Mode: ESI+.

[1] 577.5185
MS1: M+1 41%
mz 577.518 abund 100 C37H69O4+ precursor
mz 265.253 abund 4 C18H33O+
mz 247.242 abund 1 C18H31+
mz 239.237 abund 3 C16H31O+
mz 237.221 abund 1 C16H29O+
mz 151.148 abund 1 C11H19+
mz 149.132 abund 1 C11H17+
mz 137.133 abund 1 C10H17+
mz 135.117 abund 1 C10H15+
mz 123.117 abund 1 C9H15+
mz 121.101 abund 1 C9H13+
mz 111.117 abund 1 C8H15+
mz 109.101 abund 2 C8H13+
mz 97.101 abund 2 C7H13+
mz 95.085 abund 3 C7H11+
mz 85.101 abund 1 C6H13+
mz 83.085 abund 2 C6H11+
mz 81.070 abund 2 C6H9+
mz 71.085 abund 1 C5H11+
mz 69.070 abund 1 C5H9+
mz 67.054 abund 1 C5H7+
Annotation: Ion formula C37H69O4+; adduct and structure open. Class: Glycerolipids. Retention time: 7.5 min. CE 23.

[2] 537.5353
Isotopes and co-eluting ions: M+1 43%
mz 537.535 abund 84 C34H69N2O2+ precursor
mz 519.523 abund 4 C34H67N2O+
mz 299.306 abund 100 C18H39N2O+
mz 282.279 abund 45 C18H36NO+
mz 281.295 abund 63 C18H37N2+
Annotation: Ion formula C34H69N2O2+; adduct and structure open. Retention time: 7.7 min. CE 23.

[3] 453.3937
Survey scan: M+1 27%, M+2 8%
mz 453.393 abund 100 C28H53O4+ precursor
mz 253.216 abund 1 C16H29O2+
mz 211.206 abund 2 C14H27O+
mz 202.067 abund 1
mz 183.174 abund 4 C12H23O+
mz 155.143 abund 5 C10H19O+
mz 137.132 abund 1 C10H17+
mz 127.112 abund 3 C8H15O+
mz 123.117 abund 1 C9H15+
mz 109.101 abund 3 C8H13+
mz 99.080 abund 2 C6H11O+
mz 97.101 abund 1 C7H13+
mz 95.086 abund 3 C7H11+
mz 85.101 abund 2 C6H13+
mz 83.085 abund 2 C6H11+
mz 81.070 abund 7 C6H9+
mz 71.085 abund 2 C5H11+
mz 67.054 abund 1 C5H7+
mz 57.070 abund 4 C4H9+
Annotation: Ion formula C28H53O4+; adduct and structure open. Retention time: 7.8 min. CE 23.

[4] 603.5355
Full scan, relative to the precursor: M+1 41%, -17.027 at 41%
mz 603.533 abund 100 C39H71O4+ precursor
mz 265.253 abund 8 C18H33O+
mz 247.242 abund 2 C18H31+
mz 165.164 abund 1 C12H21+
mz 163.148 abund 1 C12H19+
mz 151.148 abund 1 C11H19+
mz 149.132 abund 1 C11H17+
mz 135.117 abund 2 C10H15+
mz 123.117 abund 1 C9H15+
mz 121.101 abund 2 C9H13+
mz 111.117 abund 1 C8H15+
mz 109.101 abund 2 C8H13+
mz 97.101 abund 2 C7H13+
mz 95.085 abund 3 C7H11+
mz 83.086 abund 2 C6H11+
mz 81.070 abund 2 C6H9+
mz 69.070 abund 1 C5H9+
Annotation: Ion formula C39H71O4+; adduct and structure open. Retention time: 7.6 min. CE 23.

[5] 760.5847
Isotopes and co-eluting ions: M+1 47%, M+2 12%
mz 186.078 abund 8
mz 185.077 abund 24
mz 184.073 abund 100 C5H15NO4P+
Annotation: Ion C42H83NO8P+, likely [M+H]+ of C42H82NO8P; structure open. Retention time: 7.5 min. CE 23.

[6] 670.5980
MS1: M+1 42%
mz 102.128 abund 100 C6H16N+
mz 85.101 abund 5 C6H13+
Annotation: Tentative composition C40H80NO6+. Retention time: 7.9 min. CE 23.

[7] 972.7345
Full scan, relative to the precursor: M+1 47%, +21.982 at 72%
mz 954.723 abund 29 C54H100NO12+
mz 810.597 abund 2
mz 792.671 abund 5
mz 631.621 abund 5
mz 630.617 abund 100 C42H80NO2+
mz 614.621 abund 3
mz 612.607 abund 28 C42H78NO+
mz 600.607 abund 6 C41H78NO+
mz 282.279 abund 4 C18H36NO+
mz 264.268 abund 53 C18H34N+
mz 252.268 abund 3 C17H34N+
Annotation: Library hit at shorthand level: Hex2Cer 18:1;O2/24:1 | C54H101NO13 | [M+H]+. Retention time: 8.0 min. CE 23.

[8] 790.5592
mz 605.550 abund 6 C39H73O4+
mz 186.078 abund 7
mz 185.077 abund 21
mz 184.073 abund 100 C5H15NO4P+
Annotation: Ion C42H81NO10P+, likely [M+H]+ of C42H80NO10P; structure open. Retention time: 8.0 min. CE 23.

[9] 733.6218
mz 185.077 abund 2
mz 184.073 abund 100 C5H15NO4P+
Annotation: Ion C41H86N2O6P+, likely [M+H]+ of C41H85N2O6P; structure open. Class: Sphingolipids. Retention time: 7.4 min. CE 23.

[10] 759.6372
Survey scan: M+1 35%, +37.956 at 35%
mz 618.553 abund 4
mz 185.077 abund 3
mz 184.073 abund 100 C5H15NO4P+
Annotation: [M+H]+ of SM 38:1;O2, C43H87N2O6P. Retention time: 7.7 min. CE 23.

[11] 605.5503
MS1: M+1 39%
mz 605.549 abund 100 C39H73O4+ precursor
mz 267.268 abund 2 C18H35O+
mz 265.252 abund 4 C18H33O+
mz 247.242 abund 1 C18H31+
mz 137.132 abund 1 C10H17+
mz 135.117 abund 1 C10H15+
mz 123.117 abund 1 C9H15+
mz 121.101 abund 1 C9H13+
mz 111.117 abund 1 C8H15+
mz 109.101 abund 2 C8H13+
mz 97.101 abund 2 C7H13+
mz 95.085 abund 2 C7H11+
mz 85.101 abund 1 C6H13+
mz 83.085 abund 2 C6H11+
mz 81.070 abund 2 C6H9+
mz 71.085 abund 1 C5H11+
mz 69.070 abund 1 C5H9+
mz 67.054 abund 1 C5H7+
Annotation: Ion formula C39H73O4+; adduct and structure open. Retention time: 7.9 min. CE 23.

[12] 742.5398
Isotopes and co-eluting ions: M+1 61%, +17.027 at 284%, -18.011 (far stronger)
mz 699.485 abund 4
mz 602.521 abund 4
mz 601.518 abund 100 C39H69O4+
mz 313.274 abund 11 C19H37O3+
mz 184.073 abund 51 C5H15NO4P+
mz 164.008 abund 4
Annotation: Ion formula C41H77NO8P+; adduct and structure open. Retention time: 7.4 min. CE 23.

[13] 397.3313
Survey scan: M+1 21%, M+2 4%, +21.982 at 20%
mz 397.331 abund 100 C24H45O4+ precursor
mz 155.143 abund 10 C10H19O+
mz 137.133 abund 1 C10H17+
mz 127.112 abund 13 C8H15O+
mz 109.101 abund 2 C8H13+
mz 99.080 abund 2 C6H11O+
mz 95.086 abund 2 C7H11+
mz 85.101 abund 2 C6H13+
mz 81.070 abund 9 C6H9+
mz 71.086 abund 3 C5H11+
mz 67.054 abund 1 C5H7+
mz 57.070 abund 7 C4H9+
Annotation: Ion formula C24H45O4+; adduct and structure open. Class: Fatty Acyls. Possibly formed in the source. Retention time: 7.8 min. CE 23.

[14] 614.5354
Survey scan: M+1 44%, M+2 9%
mz 481.424 abund 5 C30H57O4+
mz 453.393 abund 100 C28H53O4+
mz 425.396 abund 5
mz 425.362 abund 90 C26H49O4+
mz 422.302 abund 4
mz 397.331 abund 51 C24H45O4+
mz 369.299 abund 32 C22H41O4+
mz 357.068 abund 6
mz 338.295 abund 4
mz 144.873 abund 4
mz 99.980 abund 4
Annotation: Ion C36H72NO6+, likely [M+NH4]+ of C36H68O6; structure open. Class: Glycerolipids. Retention time: 7.8 min. CE 23.

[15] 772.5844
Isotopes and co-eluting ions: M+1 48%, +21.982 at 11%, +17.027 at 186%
mz 772.587 abund 15 C43H83NO8P+ precursor
mz 729.482 abund 22
mz 631.504 abund 5
mz 184.073 abund 100 C5H15NO4P+
mz 164.008 abund 6
Annotation: Ion formula C43H83NO8P+; adduct and structure open. Class: Glycerophospholipids. Retention time: 7.5 min. CE 23.

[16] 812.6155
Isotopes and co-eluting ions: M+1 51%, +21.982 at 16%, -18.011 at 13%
mz 812.614 abund 22 C46H87NO8P+ precursor
mz 207.998 abund 4
mz 185.077 abund 3
mz 184.073 abund 100 C5H15NO4P+
Annotation: Ion C46H87NO8P+, likely [M+H]+ of C46H86NO8P; structure open. Retention time: 7.7 min. CE 23.

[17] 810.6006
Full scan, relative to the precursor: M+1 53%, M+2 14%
mz 810.599 abund 28 C46H85NO8P+ precursor
mz 751.516 abund 4
mz 184.073 abund 100 C5H15NO4P+
Annotation: [M+H]+ of PC 38:4, C46H84NO8P. Retention time: 7.6 min. CE 23.

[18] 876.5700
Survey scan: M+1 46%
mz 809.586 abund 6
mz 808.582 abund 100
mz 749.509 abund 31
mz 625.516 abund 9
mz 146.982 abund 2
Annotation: Unknown. Retention time: 7.7 min. CE 23.

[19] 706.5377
mz 706.531 abund 16 C38H77NO8P+ precursor
mz 565.519 abund 5 C36H69O4+
mz 184.073 abund 100 C5H15NO4P+
Annotation: Ion C38H77NO8P+, likely [M+H]+ of C38H76NO8P; structure open. Class: Glycerophospholipids. Retention time: 7.6 min. CE 23.

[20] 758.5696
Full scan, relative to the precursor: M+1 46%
mz 758.569 abund 22 C42H81NO8P+ precursor
mz 429.088 abund 3
mz 299.062 abund 4
mz 184.073 abund 100 C5H15NO4P+
Annotation: [M+H]+ of PC 34:2, C42H80NO8P (rule-based lipid annotation). Retention time: 7.5 min. CE 23.

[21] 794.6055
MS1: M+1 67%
mz 794.612 abund 20 C46H85NO7P+ precursor
mz 751.513 abund 3
mz 654.554 abund 4
mz 653.549 abund 73
mz 184.073 abund 100 C5H15NO4P+
mz 164.008 abund 3
Annotation: Level 3: PC O-38:5 | C46H84NO7P | [M+H]+. Retention time: 7.8 min. CE 23.

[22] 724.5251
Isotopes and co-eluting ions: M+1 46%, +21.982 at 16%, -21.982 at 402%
mz 724.524 abund 100 C39H76NNaO7P+ precursor
mz 682.487 abund 3
mz 681.482 abund 90 C37H71NaO7P+
mz 583.506 abund 7 C37H68NaO3+
mz 561.524 abund 10 C37H69O3+
mz 441.237 abund 4 C21H39NaO6P+
mz 386.243 abund 2
mz 361.274 abund 3
mz 279.268 abund 2
mz 164.008 abund 32 C2H8NNaO4P+
mz 145.998 abund 3
mz 120.966 abund 4
Annotation: Ion C39H76NNaO7P+, likely [M+Na]+ of C39H76NO7P; structure open. Class: Glycerophospholipids. Retention time: 7.7 min. CE 23.

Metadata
Species: Homo sapiens
Instrument: Thermo Orbitrap Exploris 240
Study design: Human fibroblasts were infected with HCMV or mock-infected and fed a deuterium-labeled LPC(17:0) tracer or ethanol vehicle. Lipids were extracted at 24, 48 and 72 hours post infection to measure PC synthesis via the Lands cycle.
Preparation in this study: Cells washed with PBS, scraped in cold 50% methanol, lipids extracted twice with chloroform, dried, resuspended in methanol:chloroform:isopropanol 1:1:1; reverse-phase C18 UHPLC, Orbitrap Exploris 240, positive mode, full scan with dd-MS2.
Sample metadata: material: cultured fibroblast cells; treatment: mock infection; time: 72 hours post infection; strain: HFF-hTERT fibroblasts
Study: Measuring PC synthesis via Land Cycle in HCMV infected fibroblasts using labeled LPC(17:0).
